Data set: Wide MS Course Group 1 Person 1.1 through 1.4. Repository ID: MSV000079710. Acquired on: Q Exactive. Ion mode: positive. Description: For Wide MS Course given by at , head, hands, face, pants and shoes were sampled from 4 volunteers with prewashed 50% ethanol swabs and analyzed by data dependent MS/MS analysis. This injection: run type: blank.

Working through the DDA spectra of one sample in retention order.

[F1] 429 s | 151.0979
strong (>30%): 111.0795 151.0977 [precursor] 110.0716 [C5H8N3+] 112.0876 [C5H10N3+]
medium (5-30%): 124.0871 [C6H10N3+] 109.0764 [C6H9N2+] 111.0913 [C6H11N2+] 134.0713 [C7H8N3+] 95.0608 [C5H7N2+] 83.0609 [C4H7N2+]
The ion is C7H11N4+. May be an in-source fragment. (p = 0.99)

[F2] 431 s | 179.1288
strong (>30%): 137.0821 [C6H9N4+] 179.1286 [precursor]
medium (5-30%): 95.0609 [C5H7N2+] 138.1025 [C7H12N3+] 136.0870 [C7H10N3+] 110.0717 [C5H8N3+] 116.9722 139.0977 [C6H11N4+] 112.0874 [C5H10N3+] 97.0765 [C5H9N2+]
The ion is C9H15N4+. (p = 1.00)

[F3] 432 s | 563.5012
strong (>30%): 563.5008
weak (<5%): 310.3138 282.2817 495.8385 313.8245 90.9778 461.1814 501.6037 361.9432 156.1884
No confident match or formula.
